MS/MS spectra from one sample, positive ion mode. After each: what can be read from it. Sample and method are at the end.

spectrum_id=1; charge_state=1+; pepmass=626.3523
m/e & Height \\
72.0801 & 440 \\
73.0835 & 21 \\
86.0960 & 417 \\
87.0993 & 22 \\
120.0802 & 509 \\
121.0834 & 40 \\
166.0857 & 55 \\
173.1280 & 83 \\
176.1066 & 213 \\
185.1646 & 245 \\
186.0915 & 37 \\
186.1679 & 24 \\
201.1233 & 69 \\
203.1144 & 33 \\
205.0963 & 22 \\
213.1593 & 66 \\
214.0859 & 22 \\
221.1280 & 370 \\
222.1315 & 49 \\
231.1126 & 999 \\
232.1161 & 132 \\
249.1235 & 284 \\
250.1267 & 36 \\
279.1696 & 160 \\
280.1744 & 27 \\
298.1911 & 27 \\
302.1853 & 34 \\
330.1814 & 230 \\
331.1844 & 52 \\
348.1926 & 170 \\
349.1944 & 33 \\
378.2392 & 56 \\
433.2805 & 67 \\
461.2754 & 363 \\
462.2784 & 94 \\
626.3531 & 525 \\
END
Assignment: C33H48N5O7+; most likely C33H47N5O7 as [M+H]+. No structure assigned. Likely class: Carboxylic acids and derivatives. (p = 0.99). Observed at 6.9 min.
Annotated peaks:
  626.3531 = C33H48N5O7+ precursor
  461.2754 = C24H37N4O5+
  433.2805 = C23H37N4O4+
  330.1814 = C18H24N3O3+
  279.1696 = C15H23N2O3+
  249.1235 = C13H17N2O3+
  231.1126 = C13H15N2O2+
  221.1280 = C12H17N2O2+
  213.1593 = C11H21N2O2+
  201.1233 = C9H17N2O3+
  185.1646 = C10H21N2O+
  176.1066 = C11H14NO+
  173.1280 = C8H17N2O2+
  166.0857 = C9H12NO2+
  120.0802 = C8H10N+
  86.0960 = C5H12N+
  72.0801 = C4H10N+
Structure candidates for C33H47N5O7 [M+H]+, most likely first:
  0.11 CC(C)CC(NC(=O)C(NC(=O)C(NC(=O)C(N)Cc1ccccc1)C(C)O)C(C)C)C(=O)NC(Cc1ccccc1)C(=O)O (in silico)
  0.04 CCC(C)C(NC(=O)C(NC(=O)C(NC(=O)C(N)Cc1ccccc1)C(C)O)C(C)C)C(=O)NC(Cc1ccccc1)C(=O)O (in silico)
  0.85 something else

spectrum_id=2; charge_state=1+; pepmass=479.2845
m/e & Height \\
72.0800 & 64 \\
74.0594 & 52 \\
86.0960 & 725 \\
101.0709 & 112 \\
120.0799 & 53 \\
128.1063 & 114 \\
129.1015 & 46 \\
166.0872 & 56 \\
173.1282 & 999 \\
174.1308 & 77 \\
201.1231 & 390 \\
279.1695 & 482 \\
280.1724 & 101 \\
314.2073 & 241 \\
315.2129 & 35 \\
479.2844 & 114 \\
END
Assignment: C24H39N4O6+; most likely C24H38N4O6 as [M+H]+. No structure assigned. Likely class: Polypeptides. (p = 0.99). Observed at 5.4 min.
Annotated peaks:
  479.2844 = C24H39N4O6+ precursor
  314.2073 = C15H28N3O4+
  279.1695 = C15H23N2O3+
  201.1231 = C9H17N2O3+
  173.1282 = C8H17N2O2+
  129.1015 = C6H13N2O+
  128.1063 = C7H14NO+
  120.0799 = C8H10N+
  101.0709 = C4H9N2O+
  86.0960 = C5H12N+
  74.0594 = C3H8NO+
  72.0800 = C4H10N+
Structure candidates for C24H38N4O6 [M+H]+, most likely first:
  0.14 CCC(C)C(NC(=O)C(NC(=O)C(N)C(C)O)C(C)C)C(=O)NC(Cc1ccccc1)C(=O)O (in silico)
  0.05 CC(C)CC(NC(=O)C(NC(=O)C(N)C(C)O)C(C)C)C(=O)NC(Cc1ccccc1)C(=O)O (in silico)
  0.81 something else

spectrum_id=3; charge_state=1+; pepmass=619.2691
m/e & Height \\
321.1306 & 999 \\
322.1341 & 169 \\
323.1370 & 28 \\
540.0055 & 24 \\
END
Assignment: The ion is C30H44NaO12+. (p = 0.91). Observed at 5.0 min.
Annotated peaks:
  321.1306 = C15H22NaO6+

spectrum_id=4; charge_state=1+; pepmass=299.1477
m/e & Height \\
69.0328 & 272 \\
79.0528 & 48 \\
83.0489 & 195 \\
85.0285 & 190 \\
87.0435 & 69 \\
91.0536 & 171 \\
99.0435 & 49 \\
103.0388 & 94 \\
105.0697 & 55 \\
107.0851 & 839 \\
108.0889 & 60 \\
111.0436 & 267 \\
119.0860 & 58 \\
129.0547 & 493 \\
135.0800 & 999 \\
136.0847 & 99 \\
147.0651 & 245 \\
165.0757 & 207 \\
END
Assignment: C15H23O6+; most likely C15H22O6 as [M+H]+. No structure assigned. (p = 0.97). Observed at 5.0 min.
Annotated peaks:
  165.0757 = C6H13O5+
  147.0651 = C6H11O4+
  135.0800 = C9H11O+
  129.0547 = C6H9O3+
  119.0860 = C9H11+
  111.0436 = C6H7O2+
  107.0851 = C8H11+
  105.0697 = C8H9+
  103.0388 = C4H7O3+
  99.0435 = C5H7O2+
  91.0536 = C7H7+
  87.0435 = C4H7O2+
  85.0285 = C4H5O2+
  83.0489 = C5H7O+
  69.0328 = C4H5O+
Structure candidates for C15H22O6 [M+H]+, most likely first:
  0.14 Cc1ccc(C2OCC(O)C(C(O)C(O)CO)O2)cc1C
  0.11 Cc1ccc(C2OC(CO)C(O)C(C(O)CO)O2)cc1C
  0.05 Cc1ccc(C2OCC(O)C(C(O)C(O)CO)O2)c(C)c1
  0.70 something else

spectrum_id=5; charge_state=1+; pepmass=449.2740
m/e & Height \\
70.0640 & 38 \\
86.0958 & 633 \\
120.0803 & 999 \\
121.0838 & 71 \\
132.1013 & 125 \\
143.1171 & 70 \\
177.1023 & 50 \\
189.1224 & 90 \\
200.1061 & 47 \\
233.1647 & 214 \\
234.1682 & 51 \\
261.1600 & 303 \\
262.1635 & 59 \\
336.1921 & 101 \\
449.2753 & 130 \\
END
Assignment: C23H37N4O5+; most likely C23H36N4O5 as [M+H]+. No structure assigned. Likely class: Polypeptides. (p = 0.97). Observed at 6.3 min.
Annotated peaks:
  449.2753 = C23H37N4O5+ precursor
  336.1921 = C17H26N3O4+
  261.1600 = C15H21N2O2+
  233.1647 = C14H21N2O+
  200.1061 = C13H14NO+
  189.1224 = C8H17N2O3+
  177.1023 = C10H13N2O+
  143.1171 = C7H15N2O+
  132.1013 = C6H14NO2+
  120.0803 = C8H10N+
  86.0958 = C5H12N+

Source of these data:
Species named by the depositors: Burkholderia cenocepacia
Acquired on: impact II
Study design: Three clinical Burkholderia cenocepacia strains were grown in synthetic cystic fibrosis sputum medium (SCFM2) and LB, with or without trimethoprim, and harvested at 24 and 48 h. The study compares secondary metabolite production across medium, antibiotic and strain.
Project: Burkholderia trimethoprim SCFM2vsLB
